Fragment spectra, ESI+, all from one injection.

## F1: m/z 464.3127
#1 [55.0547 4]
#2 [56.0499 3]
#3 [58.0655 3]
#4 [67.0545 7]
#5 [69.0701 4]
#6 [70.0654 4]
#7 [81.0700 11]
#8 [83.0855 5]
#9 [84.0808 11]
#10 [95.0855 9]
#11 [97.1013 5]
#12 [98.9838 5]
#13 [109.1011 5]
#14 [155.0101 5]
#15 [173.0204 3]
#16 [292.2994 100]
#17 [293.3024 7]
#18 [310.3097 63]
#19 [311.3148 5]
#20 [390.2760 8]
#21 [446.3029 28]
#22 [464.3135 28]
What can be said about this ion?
Likely formula C23H46NO6P ([M+H]+, ion C23H47NO6P+). Elutes at 391 s.
Peaks: m/z 464.3135 C23H47NO6P+ (precursor); m/z 446.3029 C23H45NO5P+ (H2O lost); m/z 390.2760 C20H41NO4P+ (C3H6O2 lost); m/z 310.3097 C20H40NO+; m/z 292.2994 C20H38N+; m/z 155.0101 C3H8O5P+; m/z 109.1011 C8H13+; m/z 98.9838 H4O4P+; m/z 97.1013 C7H13+; m/z 95.0855 C7H11+; m/z 84.0808 C5H10N+; m/z 83.0855 C6H11+; m/z 81.0700 C6H9+; m/z 67.0545 C5H7+
Possible structures for C23H46NO6P [M+H]+ (probability): CCCCCC=CCC=CCCCCCCCCNCCOP(=O)(O)OCC(O)CO (in silico) 0.13; none of these 0.87

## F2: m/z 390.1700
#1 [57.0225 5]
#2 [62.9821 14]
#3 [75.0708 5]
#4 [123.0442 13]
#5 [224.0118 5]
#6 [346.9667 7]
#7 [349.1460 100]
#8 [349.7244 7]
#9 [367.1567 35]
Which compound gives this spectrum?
Not annotated. Elutes at 392 s.

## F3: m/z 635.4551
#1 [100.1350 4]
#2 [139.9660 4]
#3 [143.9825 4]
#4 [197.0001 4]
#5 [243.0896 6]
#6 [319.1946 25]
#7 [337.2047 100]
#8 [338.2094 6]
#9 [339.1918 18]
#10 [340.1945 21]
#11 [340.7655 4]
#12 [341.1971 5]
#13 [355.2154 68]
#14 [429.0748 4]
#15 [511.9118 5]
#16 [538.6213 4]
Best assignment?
Unassigned. Elutes at 393 s.

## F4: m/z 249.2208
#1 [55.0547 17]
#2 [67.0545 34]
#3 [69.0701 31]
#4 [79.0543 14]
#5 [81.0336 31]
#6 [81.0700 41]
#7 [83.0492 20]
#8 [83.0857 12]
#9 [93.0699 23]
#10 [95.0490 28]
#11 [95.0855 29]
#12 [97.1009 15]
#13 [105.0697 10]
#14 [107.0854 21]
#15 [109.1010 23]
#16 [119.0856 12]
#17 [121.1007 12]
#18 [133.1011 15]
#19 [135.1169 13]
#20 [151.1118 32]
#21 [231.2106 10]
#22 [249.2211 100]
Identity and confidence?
Composition C17H29O+; not identified further. Elutes at 393 s.
Peaks: m/z 249.2211 C17H29O+ (precursor); m/z 231.2106 C17H27+ (H2O lost); m/z 151.1118 C10H15O+ (C7H14 lost); m/z 135.1169 C10H15+; m/z 133.1011 C10H13+; m/z 121.1007 C9H13+; m/z 119.0856 C9H11+; m/z 109.1010 C8H13+; m/z 107.0854 C8H11+; m/z 105.0697 C8H9+; m/z 97.1009 C7H13+; m/z 95.0855 C7H11+; m/z 95.0490 C6H7O+; m/z 93.0699 C7H9+; m/z 83.0857 C6H11+; m/z 83.0492 C5H7O+; m/z 81.0700 C6H9+; m/z 81.0336 C5H5O+; m/z 79.0543 C6H7+; m/z 69.0701 C5H9+; m/z 67.0545 C5H7+; m/z 55.0547 C4H7+

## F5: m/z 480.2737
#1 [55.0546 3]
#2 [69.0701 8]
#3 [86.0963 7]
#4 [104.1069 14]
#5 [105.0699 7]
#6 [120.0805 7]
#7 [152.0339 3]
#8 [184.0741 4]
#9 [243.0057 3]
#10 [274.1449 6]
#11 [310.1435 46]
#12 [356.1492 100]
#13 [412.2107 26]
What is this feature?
Best formula C29H37NO5 as [M+H]+; not identified further. Elutes at 394 s.
Peaks: m/z 412.2107 C24H30NO5+ (C5H8 lost); m/z 356.1492 C20H22NO5+; m/z 310.1435 C19H20NO3+; m/z 120.0805 C8H10N+; m/z 105.0699 C8H9+; m/z 104.1069 C5H14NO+; m/z 86.0963 C5H12N+; m/z 69.0701 C5H9+

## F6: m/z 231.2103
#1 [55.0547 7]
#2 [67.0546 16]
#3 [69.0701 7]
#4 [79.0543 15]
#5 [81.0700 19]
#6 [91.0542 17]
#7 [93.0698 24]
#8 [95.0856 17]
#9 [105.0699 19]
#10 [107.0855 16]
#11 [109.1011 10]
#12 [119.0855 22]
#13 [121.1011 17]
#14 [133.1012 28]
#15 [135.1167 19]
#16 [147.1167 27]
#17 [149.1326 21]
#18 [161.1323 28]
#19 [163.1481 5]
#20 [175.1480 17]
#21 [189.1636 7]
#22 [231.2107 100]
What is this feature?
Composition C17H27+; not identified further. Elutes at 394 s.
Peaks: m/z 231.2107 C17H27+ (precursor); m/z 189.1636 C14H21+ (C3H6 lost); m/z 175.1480 C13H19+ (C4H8 lost); m/z 163.1481 C12H19+ (C5H8 lost); m/z 161.1323 C12H17+ (C5H10 lost); m/z 149.1326 C11H17+ (C6H10 lost); m/z 147.1167 C11H15+ (C6H12 lost); m/z 135.1167 C10H15+ (C7H12 lost); m/z 133.1012 C10H13+ (C7H14 lost); m/z 121.1011 C9H13+; m/z 119.0855 C9H11+; m/z 109.1011 C8H13+; m/z 107.0855 C8H11+; m/z 105.0699 C8H9+; m/z 95.0856 C7H11+; m/z 93.0698 C7H9+; m/z 91.0542 C7H7+; m/z 81.0700 C6H9+; m/z 79.0543 C6H7+; m/z 69.0701 C5H9+; m/z 67.0546 C5H7+; m/z 55.0547 C4H7+

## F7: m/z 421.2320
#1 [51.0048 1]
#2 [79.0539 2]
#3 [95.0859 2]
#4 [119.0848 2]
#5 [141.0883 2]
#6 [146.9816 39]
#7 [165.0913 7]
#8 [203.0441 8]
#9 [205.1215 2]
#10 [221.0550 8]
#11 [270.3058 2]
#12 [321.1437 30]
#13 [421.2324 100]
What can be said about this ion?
Likely formula C18H39O7P ([M+Na]+, ion C18H39NaO7P+). Elutes at 394 s.
Peaks: m/z 421.2324 C18H39NaO7P+ (precursor); m/z 321.1437 C12H27NaO6P+; m/z 221.0550 C6H15NaO5P+; m/z 205.1215 C13H17O2+; m/z 203.0441 C6H13NaO4P+; m/z 165.0913 C10H13O2+; m/z 146.9816 C2H5NaO4P+; m/z 141.0883 C6H14NaO2+; m/z 119.0848 C9H11+; m/z 95.0859 C7H11+; m/z 79.0539 C6H7+
Possible structures for C18H39O7P [M+Na]+ (probability): Tri(butoxyethyl)phosphate, CCCCOCCOP(=O)(OCCOCCCC)OCCOCCCC 0.17; none of these 0.83

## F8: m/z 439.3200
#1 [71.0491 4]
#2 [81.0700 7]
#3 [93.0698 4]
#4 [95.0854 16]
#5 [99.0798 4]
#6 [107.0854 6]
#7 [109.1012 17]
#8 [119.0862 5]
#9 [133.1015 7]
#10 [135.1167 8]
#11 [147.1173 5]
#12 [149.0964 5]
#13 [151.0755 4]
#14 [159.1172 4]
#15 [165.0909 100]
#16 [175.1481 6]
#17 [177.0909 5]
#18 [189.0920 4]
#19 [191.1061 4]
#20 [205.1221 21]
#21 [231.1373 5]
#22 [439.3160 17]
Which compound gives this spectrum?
Composition C29H43O3+; not identified further. Elutes at 395 s.
Peaks: m/z 439.3160 C29H43O3+ (precursor); m/z 231.1373 C15H19O2+; m/z 205.1221 C13H17O2+; m/z 177.0909 C11H13O2+; m/z 175.1481 C13H19+; m/z 165.0909 C10H13O2+; m/z 159.1172 C12H15+; m/z 151.0755 C9H11O2+; m/z 149.0964 C10H13O+; m/z 147.1173 C11H15+; m/z 135.1167 C10H15+; m/z 133.1015 C10H13+; m/z 119.0862 C9H11+; m/z 109.1012 C8H13+; m/z 107.0854 C8H11+; m/z 99.0798 C6H11O+; m/z 95.0854 C7H11+; m/z 93.0698 C7H9+; m/z 81.0700 C6H9+

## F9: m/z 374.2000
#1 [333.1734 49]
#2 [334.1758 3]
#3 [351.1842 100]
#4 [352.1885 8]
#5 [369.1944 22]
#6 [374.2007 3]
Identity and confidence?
Unassigned. Elutes at 395 s.

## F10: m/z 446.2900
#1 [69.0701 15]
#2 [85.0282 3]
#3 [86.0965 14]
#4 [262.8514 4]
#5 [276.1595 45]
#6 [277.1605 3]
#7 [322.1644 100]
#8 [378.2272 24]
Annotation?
Formula only (level 4): ion C26H40NO5+; adduct uncertain. Elutes at 396 s.
Peaks: m/z 378.2272 C21H32NO5+ (C5H8 lost); m/z 322.1644 C17H24NO5+; m/z 276.1595 C16H22NO3+; m/z 86.0965 C5H12N+; m/z 69.0701 C5H9+

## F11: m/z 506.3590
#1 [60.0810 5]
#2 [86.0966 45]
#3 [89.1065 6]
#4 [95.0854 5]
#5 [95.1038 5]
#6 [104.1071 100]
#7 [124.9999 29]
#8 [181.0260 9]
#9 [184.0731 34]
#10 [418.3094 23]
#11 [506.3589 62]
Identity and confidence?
Likely formula C26H52NO6P ([M+H]+, ion C26H53NO6P+). Elutes at 396 s.
Peaks: m/z 506.3589 C26H53NO6P+ (precursor); m/z 418.3094 C22H45NO4P+ (C4H8O2 lost); m/z 184.0731 C5H15NO4P+; m/z 181.0260 C5H10O5P+; m/z 124.9999 C2H6O4P+; m/z 104.1071 C5H14NO+; m/z 95.0854 C7H11+; m/z 86.0966 C5H12N+; m/z 60.0810 C3H10N+

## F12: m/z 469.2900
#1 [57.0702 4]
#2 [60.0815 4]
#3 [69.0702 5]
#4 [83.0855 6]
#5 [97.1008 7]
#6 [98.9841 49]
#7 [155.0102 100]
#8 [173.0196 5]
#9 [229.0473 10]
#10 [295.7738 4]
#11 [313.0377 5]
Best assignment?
Lipid LPG O-16:1 (C22H45O8P, [M+H]+); chains and positions are not fixed. Elutes at 399 s.
Peaks: m/z 229.0473 C6H14O7P+; m/z 155.0102 C3H8O5P+; m/z 98.9841 H4O4P+; m/z 97.1008 C7H13+; m/z 83.0855 C6H11+; m/z 69.0702 C5H9+; m/z 57.0702 C4H9+

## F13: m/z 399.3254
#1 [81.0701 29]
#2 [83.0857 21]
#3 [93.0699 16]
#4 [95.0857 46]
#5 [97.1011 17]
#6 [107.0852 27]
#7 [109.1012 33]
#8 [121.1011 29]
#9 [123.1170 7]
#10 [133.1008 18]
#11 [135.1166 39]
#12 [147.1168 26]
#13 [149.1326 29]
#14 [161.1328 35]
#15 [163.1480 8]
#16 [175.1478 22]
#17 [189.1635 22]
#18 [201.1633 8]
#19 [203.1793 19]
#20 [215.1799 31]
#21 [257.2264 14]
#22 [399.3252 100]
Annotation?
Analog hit: ChenoDeoxyCholic acid | CC(CCC(=O)O)C1CCC2C3C(O)CC4CC(O)CCC4(C)C3CCC12C | [M+H-2H2O]+ | delta +42.0470 | +C3H6. Ion formula C27H43O2+. Treat the relationship as a lead only. Elutes at 400 s.
Peaks: m/z 399.3252 C27H43O2+ (precursor); m/z 257.2264 C19H29+; m/z 215.1799 C16H23+; m/z 203.1793 C15H23+; m/z 201.1633 C15H21+; m/z 189.1635 C14H21+; m/z 175.1478 C13H19+; m/z 163.1480 C12H19+; m/z 161.1328 C12H17+; m/z 149.1326 C11H17+; m/z 147.1168 C11H15+; m/z 135.1166 C10H15+; m/z 133.1008 C10H13+; m/z 123.1170 C9H15+; m/z 121.1011 C9H13+; m/z 109.1012 C8H13+; m/z 107.0852 C8H11+; m/z 97.1011 C7H13+; m/z 95.0857 C7H11+; m/z 93.0699 C7H9+; m/z 83.0857 C6H11+; m/z 81.0701 C6H9+

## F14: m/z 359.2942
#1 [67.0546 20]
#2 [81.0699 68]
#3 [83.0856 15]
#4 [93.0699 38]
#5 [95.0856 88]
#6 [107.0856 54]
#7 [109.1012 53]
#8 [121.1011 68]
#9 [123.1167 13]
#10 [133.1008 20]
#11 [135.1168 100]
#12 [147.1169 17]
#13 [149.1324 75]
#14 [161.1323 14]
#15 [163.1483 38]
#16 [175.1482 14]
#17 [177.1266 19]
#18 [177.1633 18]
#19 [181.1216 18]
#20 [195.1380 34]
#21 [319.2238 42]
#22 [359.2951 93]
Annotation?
Neutral formula C24H40O3 ([M+H-H2O]+); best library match Lithocholic acid, SMILES CC(CCC(=O)O)C1CCC2C3CCC4CC(O)CCC4(C)C3CCC12C. Elutes at 404 s.
Peaks: m/z 359.2951 C24H39O2+ (precursor); m/z 195.1380 C12H19O2+; m/z 181.1216 C11H17O2+; m/z 177.1633 C13H21+; m/z 177.1266 C12H17O+; m/z 175.1482 C13H19+; m/z 163.1483 C12H19+; m/z 161.1323 C12H17+; m/z 149.1324 C11H17+; m/z 147.1169 C11H15+; m/z 135.1168 C10H15+; m/z 133.1008 C10H13+; m/z 123.1167 C9H15+; m/z 121.1011 C9H13+; m/z 109.1012 C8H13+; m/z 107.0856 C8H11+; m/z 95.0856 C7H11+; m/z 93.0699 C7H9+; m/z 83.0856 C6H11+; m/z 81.0699 C6H9+; m/z 67.0546 C5H7+

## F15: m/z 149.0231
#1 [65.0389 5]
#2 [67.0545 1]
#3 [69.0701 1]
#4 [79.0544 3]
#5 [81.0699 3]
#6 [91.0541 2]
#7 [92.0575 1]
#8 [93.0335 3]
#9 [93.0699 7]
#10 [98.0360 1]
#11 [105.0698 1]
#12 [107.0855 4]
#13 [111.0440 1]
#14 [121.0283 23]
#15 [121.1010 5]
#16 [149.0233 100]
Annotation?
Composition C8H5O3+; not identified further. May be an in-source fragment. Elutes at 404 s.
Peaks: m/z 149.0233 C8H5O3+ (precursor); m/z 121.0283 C7H5O2+ (CO lost); m/z 93.0335 C6H5O+ (C2O2 lost); m/z 65.0389 C5H5+ (C3O3 lost)

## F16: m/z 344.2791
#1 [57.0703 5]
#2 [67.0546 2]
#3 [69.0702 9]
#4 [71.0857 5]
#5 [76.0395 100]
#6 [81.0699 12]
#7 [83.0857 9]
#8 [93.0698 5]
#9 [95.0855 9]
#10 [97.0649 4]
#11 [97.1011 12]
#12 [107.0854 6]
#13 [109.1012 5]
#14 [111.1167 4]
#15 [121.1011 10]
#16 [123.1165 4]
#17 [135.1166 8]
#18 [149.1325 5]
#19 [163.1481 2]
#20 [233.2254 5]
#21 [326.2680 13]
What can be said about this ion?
Composition C19H38NO4+; not identified further. Class: Carboxylic acids and derivatives. Elutes at 405 s.
Peaks: m/z 326.2680 C19H36NO3+ (H2O lost); m/z 233.2254 C17H29+; m/z 149.1325 C11H17+; m/z 135.1166 C10H15+; m/z 123.1165 C9H15+; m/z 121.1011 C9H13+; m/z 111.1167 C8H15+; m/z 109.1012 C8H13+; m/z 107.0854 C8H11+; m/z 97.1011 C7H13+; m/z 97.0649 C6H9O+; m/z 95.0855 C7H11+; m/z 93.0698 C7H9+; m/z 83.0857 C6H11+; m/z 81.0699 C6H9+; m/z 76.0395 C2H6NO2+; m/z 71.0857 C5H11+; m/z 69.0702 C5H9+; m/z 57.0703 C4H9+

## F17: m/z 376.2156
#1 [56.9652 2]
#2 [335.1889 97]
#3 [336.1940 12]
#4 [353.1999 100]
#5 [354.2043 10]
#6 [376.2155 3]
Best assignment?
Not annotated. Elutes at 405 s.

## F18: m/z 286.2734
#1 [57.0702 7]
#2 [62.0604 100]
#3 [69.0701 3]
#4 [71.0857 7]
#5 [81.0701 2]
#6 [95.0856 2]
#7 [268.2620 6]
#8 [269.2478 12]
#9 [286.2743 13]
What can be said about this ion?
Putatively Pentadecanoyl Ethanolamide (C17H35NO2, [M+H]+): CCCCCCCCCCCCCCC(=O)NCCO Shorthand NAE 15:0. Chain, branch and double-bond positions are not determined. Elutes at 406 s.
Peaks: m/z 286.2743 C17H36NO2+ (precursor); m/z 269.2478 C17H33O2+ (NH3 lost); m/z 95.0856 C7H11+; m/z 81.0701 C6H9+; m/z 71.0857 C5H11+; m/z 69.0701 C5H9+; m/z 62.0604 C2H8NO+; m/z 57.0702 C4H9+

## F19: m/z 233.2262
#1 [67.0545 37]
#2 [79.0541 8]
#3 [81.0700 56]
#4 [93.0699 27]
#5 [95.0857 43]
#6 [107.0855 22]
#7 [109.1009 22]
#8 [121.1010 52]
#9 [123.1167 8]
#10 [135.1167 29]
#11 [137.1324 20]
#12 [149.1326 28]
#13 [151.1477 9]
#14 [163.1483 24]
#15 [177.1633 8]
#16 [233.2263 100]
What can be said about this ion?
Composition C17H29+; not identified further. Elutes at 406 s.
Peaks: m/z 233.2263 C17H29+ (precursor); m/z 177.1633 C13H21+ (C4H8 lost); m/z 163.1483 C12H19+ (C5H10 lost); m/z 151.1477 C11H19+ (C6H10 lost); m/z 149.1326 C11H17+ (C6H12 lost); m/z 137.1324 C10H17+ (C7H12 lost); m/z 135.1167 C10H15+ (C7H14 lost); m/z 123.1167 C9H15+; m/z 121.1010 C9H13+; m/z 109.1009 C8H13+; m/z 107.0855 C8H11+; m/z 95.0857 C7H11+; m/z 93.0699 C7H9+; m/z 81.0700 C6H9+; m/z 79.0541 C6H7+; m/z 67.0545 C5H7+

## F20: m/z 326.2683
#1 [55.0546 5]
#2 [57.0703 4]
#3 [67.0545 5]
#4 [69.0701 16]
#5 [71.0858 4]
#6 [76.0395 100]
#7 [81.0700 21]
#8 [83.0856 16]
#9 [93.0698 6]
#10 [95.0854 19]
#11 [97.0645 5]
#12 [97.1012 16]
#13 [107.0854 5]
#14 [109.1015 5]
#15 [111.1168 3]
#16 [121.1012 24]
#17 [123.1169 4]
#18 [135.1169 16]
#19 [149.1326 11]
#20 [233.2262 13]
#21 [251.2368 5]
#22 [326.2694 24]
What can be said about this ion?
Composition C19H36NO3+; not identified further. Elutes at 406 s.
Peaks: m/z 326.2694 C19H36NO3+ (precursor); m/z 251.2368 C17H31O+ (C2H5NO2 lost); m/z 233.2262 C17H29+ (C2H7NO3 lost); m/z 149.1326 C11H17+; m/z 135.1169 C10H15+; m/z 121.1012 C9H13+; m/z 109.1015 C8H13+; m/z 107.0854 C8H11+; m/z 97.1012 C7H13+; m/z 97.0645 C6H9O+; m/z 95.0854 C7H11+; m/z 93.0698 C7H9+; m/z 83.0856 C6H11+; m/z 81.0700 C6H9+; m/z 76.0395 C2H6NO2+; m/z 71.0858 C5H11+; m/z 69.0701 C5H9+; m/z 67.0545 C5H7+; m/z 57.0703 C4H9+; m/z 55.0546 C4H7+

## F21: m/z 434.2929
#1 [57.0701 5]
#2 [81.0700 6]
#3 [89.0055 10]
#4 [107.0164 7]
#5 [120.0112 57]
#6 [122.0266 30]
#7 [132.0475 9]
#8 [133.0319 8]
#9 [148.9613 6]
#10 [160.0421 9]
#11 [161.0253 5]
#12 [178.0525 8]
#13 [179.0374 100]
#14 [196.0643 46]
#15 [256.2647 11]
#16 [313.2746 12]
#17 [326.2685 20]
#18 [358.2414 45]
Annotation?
Likely formula C22H43NO5S ([M+H]+, ion C22H44NO5S+). Class: Carboxylic acids and derivatives. Elutes at 407 s.
Peaks: m/z 358.2414 C19H36NO3S+ (C3H8O2 lost); m/z 326.2685 C19H36NO3+; m/z 313.2746 C19H37O3+; m/z 196.0643 C6H14NO4S+; m/z 179.0374 C6H11O4S+; m/z 178.0525 C6H12NO3S+; m/z 160.0421 C6H10NO2S+; m/z 133.0319 C5H9O2S+; m/z 132.0475 C5H10NOS+; m/z 122.0266 C3H8NO2S+; m/z 120.0112 C3H6NO2S+; m/z 107.0164 C3H7O2S+; m/z 89.0055 C3H5OS+; m/z 81.0700 C6H9+; m/z 57.0701 C4H9+
Possible structures for C22H43NO5S [M+H]+ (probability): CCCCCCCCCCCCCCCC(=O)NC(CSCC(O)CO)C(=O)O 0.50; CCCCCCCCCCCCCCCC(=O)NC(CSC(CO)CO)C(=O)O 0.09; none of these 0.41

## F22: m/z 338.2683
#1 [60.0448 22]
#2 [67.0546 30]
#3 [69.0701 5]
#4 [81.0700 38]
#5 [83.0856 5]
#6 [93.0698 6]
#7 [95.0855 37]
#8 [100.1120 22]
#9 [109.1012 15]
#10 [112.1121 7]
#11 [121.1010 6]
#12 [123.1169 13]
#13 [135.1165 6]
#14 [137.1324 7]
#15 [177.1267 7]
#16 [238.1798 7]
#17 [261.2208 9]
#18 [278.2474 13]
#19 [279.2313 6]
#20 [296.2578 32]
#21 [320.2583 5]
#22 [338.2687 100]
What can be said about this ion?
Composition C20H36NO3+; not identified further. Elutes at 409 s.
Peaks: m/z 338.2687 C20H36NO3+ (precursor); m/z 320.2583 C20H34NO2+ (H2O lost); m/z 296.2578 C18H34NO2+ (C2H2O lost); m/z 279.2313 C18H31O2+ (C2H5NO lost); m/z 278.2474 C18H32NO+ (C2H4O2 lost); m/z 261.2208 C18H29O+ (C2H7NO2 lost); m/z 238.1798 C14H24NO2+; m/z 177.1267 C12H17O+; m/z 137.1324 C10H17+; m/z 135.1165 C10H15+; m/z 123.1169 C9H15+; m/z 121.1010 C9H13+; m/z 112.1121 C7H14N+; m/z 109.1012 C8H13+; m/z 100.1120 C6H14N+; m/z 95.0855 C7H11+; m/z 93.0698 C7H9+; m/z 83.0856 C6H11+; m/z 81.0700 C6H9+; m/z 69.0701 C5H9+; m/z 67.0546 C5H7+; m/z 60.0448 C2H6NO+

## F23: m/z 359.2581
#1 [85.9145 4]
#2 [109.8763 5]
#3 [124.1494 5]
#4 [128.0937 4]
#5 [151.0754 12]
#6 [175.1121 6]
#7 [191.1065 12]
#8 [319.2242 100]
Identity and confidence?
No annotation. Elutes at 410 s.

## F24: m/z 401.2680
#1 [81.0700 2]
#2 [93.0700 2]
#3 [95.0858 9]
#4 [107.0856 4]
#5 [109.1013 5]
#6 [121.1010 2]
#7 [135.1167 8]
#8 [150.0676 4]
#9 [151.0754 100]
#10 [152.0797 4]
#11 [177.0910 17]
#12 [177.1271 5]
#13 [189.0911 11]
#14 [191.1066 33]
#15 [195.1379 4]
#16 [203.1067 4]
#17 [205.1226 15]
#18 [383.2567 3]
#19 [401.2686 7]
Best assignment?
Composition C25H37O4+; not identified further. Class: Prenol lipids. Elutes at 412 s.
Peaks: m/z 401.2686 C25H37O4+ (precursor); m/z 205.1226 C13H17O2+; m/z 203.1067 C13H15O2+; m/z 191.1066 C12H15O2+; m/z 189.0911 C12H13O2+; m/z 177.1271 C12H17O+; m/z 177.0910 C11H13O2+; m/z 151.0754 C9H11O2+; m/z 135.1167 C10H15+; m/z 109.1013 C8H13+; m/z 95.0858 C7H11+

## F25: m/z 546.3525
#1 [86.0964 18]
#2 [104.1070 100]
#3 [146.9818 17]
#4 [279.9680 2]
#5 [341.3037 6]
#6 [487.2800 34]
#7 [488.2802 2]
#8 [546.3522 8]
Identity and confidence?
C26H54NO7P, seen as [M+Na]+: LPC 18:0. Elutes at 412 s.
Peaks: m/z 546.3522 C26H54NNaO7P+ (precursor); m/z 487.2800 C23H45NaO7P+ (C3H9N lost); m/z 341.3037 C21H41O3+; m/z 146.9818 C2H5NaO4P+; m/z 104.1070 C5H14NO+; m/z 86.0964 C5H12N+

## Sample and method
Organism or sample type: Homo sapiens
Acquired on: Q Exactive
Preparation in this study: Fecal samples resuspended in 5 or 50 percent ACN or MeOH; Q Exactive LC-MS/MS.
Material: feces
Extract: 5% acetonitrile
Data set: Fecal characterization test dataset
Repository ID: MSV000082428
